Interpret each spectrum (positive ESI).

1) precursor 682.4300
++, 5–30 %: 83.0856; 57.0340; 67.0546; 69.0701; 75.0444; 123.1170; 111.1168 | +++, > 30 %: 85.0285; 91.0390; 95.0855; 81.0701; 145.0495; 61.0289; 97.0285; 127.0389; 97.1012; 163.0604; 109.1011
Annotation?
Likely formula C33H60O13 ([M+NH4]+, ion C33H64NO13+). Estimated probability 0.90. It comes off at 5.3 min.
Peaks: 57.0340 = C3H5O+ | 61.0289 = C2H5O2+ | 67.0546 = C5H7+ | 69.0701 = C5H9+ | 75.0444 = C3H7O2+ | 81.0701 = C6H9+ | 83.0856 = C6H11+ | 85.0285 = C4H5O2+ | 91.0390 = C3H7O3+ | 95.0855 = C7H11+ | 97.0285 = C5H5O2+ | 97.1012 = C7H13+ | 109.1011 = C8H13+ | 111.1168 = C8H15+ | 123.1170 = C9H15+ | 127.0389 = C6H7O3+ | 145.0495 = C6H9O4+ | 163.0604 = C6H11O5+

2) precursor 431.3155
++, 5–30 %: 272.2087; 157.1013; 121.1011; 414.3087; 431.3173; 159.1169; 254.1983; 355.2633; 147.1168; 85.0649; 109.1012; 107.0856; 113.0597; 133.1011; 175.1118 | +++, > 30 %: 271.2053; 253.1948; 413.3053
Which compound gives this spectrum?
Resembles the [M+H]+ spectrum of diosgenin (CC1CCC2(OC1)OC1CC3C4CC=C5CC(O)CCC5(C)C4CCC3(C)C1C2C, m/z 415.3207); the precursor differs by +O. Formula C27H42O4, [M+H]+. Probably an extra oxygen (hydroxylated or oxidized form); the site is not known. The scaffold is a hypothesis. It comes off at 5.3 min.
Peaks: 107.0856 = C8H11+ | 109.1012 = C8H13+ | 147.1168 = C11H15+ | 157.1013 = C12H13+ | 159.1169 = C12H15+ | 175.1118 = C12H15O+ | 253.1948 = C19H25+ | 271.2053 = C19H27O+ | 431.3173 = precursor

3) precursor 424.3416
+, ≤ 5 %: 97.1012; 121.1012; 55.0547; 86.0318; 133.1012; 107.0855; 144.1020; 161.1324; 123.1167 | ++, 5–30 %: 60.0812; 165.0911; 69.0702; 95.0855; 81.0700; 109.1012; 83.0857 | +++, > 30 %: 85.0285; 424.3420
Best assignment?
The ion is C25H46NO4+. Estimated probability 1.00. It comes off at 5.2 min.
Peaks: 60.0812 = C3H10N+ | 69.0702 = C5H9+ | 81.0700 = C6H9+ | 83.0857 = C6H11+ | 85.0285 = C4H5O2+ | 95.0855 = C7H11+ | 97.1012 = C7H13+ | 109.1012 = C8H13+ | 165.0911 = C10H13O2+ | 424.3420 = precursor

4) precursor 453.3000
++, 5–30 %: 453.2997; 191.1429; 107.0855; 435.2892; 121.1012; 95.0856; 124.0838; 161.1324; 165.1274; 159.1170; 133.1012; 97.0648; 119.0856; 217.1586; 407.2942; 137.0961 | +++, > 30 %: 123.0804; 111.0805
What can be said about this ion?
Likely formula C29H40O4 ([M+H]+, ion C29H41O4+). Estimated probability 0.87. It comes off at 5.2 min.
Peaks: 95.0856 = C7H11+ | 97.0648 = C6H9O+ | 107.0855 = C8H11+ | 111.0805 = C7H11O+ | 119.0856 = C9H11+ | 123.0804 = C8H11O+ | 137.0961 = C9H13O+ | 159.1170 = C12H15+ | 161.1324 = C12H17+ | 165.1274 = C11H17O+ | 191.1429 = C13H19O+ | 217.1586 = C15H21O+ | 407.2942 = C28H39O2+ | 435.2892 = C29H39O3+ | 453.2997 = precursor

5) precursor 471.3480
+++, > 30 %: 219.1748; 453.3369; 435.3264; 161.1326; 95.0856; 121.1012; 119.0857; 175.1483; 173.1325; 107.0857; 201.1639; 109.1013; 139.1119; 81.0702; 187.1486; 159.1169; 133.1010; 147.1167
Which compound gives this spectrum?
Level 3: C30H46O4 | [M+H]+ | C1CC(=O)C(C)(C)C2C(O)CC3(C)C(CCC4C5C(C(=C)C)CCC5(C(=O)O)CCC43C)C12C or isomer. It comes off at 5.4 min.
Peaks: 81.0702 = C6H9+ | 95.0856 = C7H11+ | 107.0857 = C8H11+ | 109.1013 = C8H13+ | 119.0857 = C9H11+ | 147.1167 = C11H15+ | 159.1169 = C12H15+ | 161.1326 = C12H17+ | 173.1325 = C13H17+ | 175.1483 = C13H19+ | 187.1486 = C14H19+ | 201.1639 = C15H21+ | 219.1748 = C15H23O+ | 435.3264 = C30H43O2+ | 453.3369 = C30H45O3+

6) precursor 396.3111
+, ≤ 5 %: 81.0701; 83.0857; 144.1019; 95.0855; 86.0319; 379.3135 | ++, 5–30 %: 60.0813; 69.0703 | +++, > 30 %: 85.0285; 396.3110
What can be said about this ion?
acylcarnitine; CAR 16:2; C23H41NO4; [M+H]+. It comes off at 5.0 min.
Peaks: 60.0813 = C3H10N+ | 69.0703 = C5H9+ | 81.0701 = C6H9+ | 83.0857 = C6H11+ | 85.0285 = C4H5O2+ | 144.1019 = C7H14NO2+ | 396.3110 = precursor

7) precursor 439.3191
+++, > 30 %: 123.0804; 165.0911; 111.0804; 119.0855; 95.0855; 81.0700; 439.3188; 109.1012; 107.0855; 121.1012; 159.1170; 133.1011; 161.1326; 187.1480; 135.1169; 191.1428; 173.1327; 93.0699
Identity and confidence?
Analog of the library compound (CC(=CCCC(C)C1CCC2(C)C3=CCC4C(C)(C)C(=O)CCC4(C)C3CCC12C)C(=O)O); mass difference -16.0313, -CH4. So [M+H]+ of C29H42O3. The link is tentative. It comes off at 5.3 min.
Peaks: 81.0700 = C6H9+ | 93.0699 = C7H9+ | 95.0855 = C7H11+ | 107.0855 = C8H11+ | 109.1012 = C8H13+ | 111.0804 = C7H11O+ | 119.0855 = C9H11+ | 123.0804 = C8H11O+ | 135.1169 = C10H15+ | 159.1170 = C12H15+ | 161.1326 = C12H17+ | 173.1327 = C13H17+ | 187.1480 = C14H19+ | 191.1428 = C13H19O+ | 439.3188 = precursor

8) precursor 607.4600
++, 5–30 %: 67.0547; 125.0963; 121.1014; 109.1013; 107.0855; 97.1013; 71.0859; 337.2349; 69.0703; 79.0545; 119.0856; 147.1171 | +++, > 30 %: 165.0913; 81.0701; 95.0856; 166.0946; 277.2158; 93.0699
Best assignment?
The ion is C36H63O7+. Another ion of the same compound would help confirm this. Estimated probability 0.92. It comes off at 5.4 min.
Peaks: 67.0547 = C5H7+ | 69.0703 = C5H9+ | 71.0859 = C5H11+ | 79.0545 = C6H7+ | 81.0701 = C6H9+ | 93.0699 = C7H9+ | 95.0856 = C7H11+ | 97.1013 = C7H13+ | 107.0855 = C8H11+ | 109.1013 = C8H13+ | 119.0856 = C9H11+ | 125.0963 = C8H13O+ | 147.1171 = C11H15+ | 165.0913 = C10H13O2+ | 277.2158 = C18H29O2+ | 337.2349 = C20H33O4+

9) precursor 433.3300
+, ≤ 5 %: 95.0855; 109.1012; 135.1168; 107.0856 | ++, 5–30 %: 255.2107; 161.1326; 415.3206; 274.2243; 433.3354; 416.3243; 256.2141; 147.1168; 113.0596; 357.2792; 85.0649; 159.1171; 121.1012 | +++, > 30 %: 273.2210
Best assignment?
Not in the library, but it fragments like Tigogenin (CC1CCC2(OC1)OC1CC3C4CCC5CC(O)CCC5(C)C4CCC3(C)C1C2C) offset by +15.9949 = +O. Formula C27H44O4, [M+H]+. The formula is firmer than the structure. It comes off at 5.4 min.
Peaks: 85.0649 = C5H9O+ | 95.0855 = C7H11+ | 107.0856 = C8H11+ | 109.1012 = C8H13+ | 135.1168 = C10H15+ | 147.1168 = C11H15+ | 159.1171 = C12H15+ | 161.1326 = C12H17+ | 255.2107 = C19H27+ | 273.2210 = C19H29O+ | 433.3354 = precursor

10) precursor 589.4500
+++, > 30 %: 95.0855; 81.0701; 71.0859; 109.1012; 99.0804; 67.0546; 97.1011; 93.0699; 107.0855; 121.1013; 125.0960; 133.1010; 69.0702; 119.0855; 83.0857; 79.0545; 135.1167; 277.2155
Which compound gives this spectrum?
The ion is C36H61O6+. Estimated probability 0.99. It comes off at 5.2 min.
Peaks: 67.0546 = C5H7+ | 69.0702 = C5H9+ | 71.0859 = C5H11+ | 79.0545 = C6H7+ | 81.0701 = C6H9+ | 83.0857 = C6H11+ | 93.0699 = C7H9+ | 95.0855 = C7H11+ | 97.1011 = C7H13+ | 99.0804 = C6H11O+ | 107.0855 = C8H11+ | 109.1012 = C8H13+ | 119.0855 = C9H11+ | 125.0960 = C8H13O+ | 135.1167 = C10H15+ | 277.2155 = C18H29O2+

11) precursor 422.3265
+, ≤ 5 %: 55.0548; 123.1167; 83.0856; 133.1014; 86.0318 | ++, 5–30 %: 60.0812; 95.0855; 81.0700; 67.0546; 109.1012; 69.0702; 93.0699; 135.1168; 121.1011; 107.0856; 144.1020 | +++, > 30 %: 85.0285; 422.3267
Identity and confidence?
The ion is C25H44NO4+. Estimated probability 1.00. It comes off at 5.1 min.
Peaks: 55.0548 = C4H7+ | 60.0812 = C3H10N+ | 67.0546 = C5H7+ | 69.0702 = C5H9+ | 81.0700 = C6H9+ | 83.0856 = C6H11+ | 85.0285 = C4H5O2+ | 93.0699 = C7H9+ | 95.0855 = C7H11+ | 107.0856 = C8H11+ | 109.1012 = C8H13+ | 123.1167 = C9H15+ | 135.1168 = C10H15+ | 144.1020 = C7H14NO2+ | 422.3267 = precursor

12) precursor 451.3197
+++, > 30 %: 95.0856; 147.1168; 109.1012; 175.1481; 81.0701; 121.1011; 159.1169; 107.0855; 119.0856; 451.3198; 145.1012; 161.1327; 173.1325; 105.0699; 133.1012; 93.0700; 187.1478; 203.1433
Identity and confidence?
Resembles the [M+H]+ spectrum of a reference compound (CC(=CCCC(C)C1CCC2(C)C3=CCC4C(C)(C)C(=O)CCC4(C)C3CCC12C)C(=O)O, m/z 455.3520); the precursor differs by -H4. Likely C30H42O3, observed as [M+H]+. Reads as four fewer hydrogens (two more double bonds or rings). The link is tentative. It comes off at 5.0 min.
Peaks: 81.0701 = C6H9+ | 93.0700 = C7H9+ | 95.0856 = C7H11+ | 105.0699 = C8H9+ | 107.0855 = C8H11+ | 109.1012 = C8H13+ | 119.0856 = C9H11+ | 145.1012 = C11H13+ | 147.1168 = C11H15+ | 159.1169 = C12H15+ | 161.1327 = C12H17+ | 173.1325 = C13H17+ | 175.1481 = C13H19+ | 187.1478 = C14H19+ | 203.1433 = C14H19O+ | 451.3198 = precursor

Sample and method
Sample origin: Mus musculus
Acquired on: Q Exactive
Preparation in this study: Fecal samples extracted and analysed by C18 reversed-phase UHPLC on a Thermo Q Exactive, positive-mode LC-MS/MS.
Method: C18 RP UHPLC, Q Exactive, positive mode
Time: before sleep disruption
Material: feces
Treatment: control (no sleep disruption)
Strain: C57BL/6N
Latitude and longitude as deposited: 42.06 N, 87.67 W
Medium: regular chow diet
Study: ONR MouseStudy
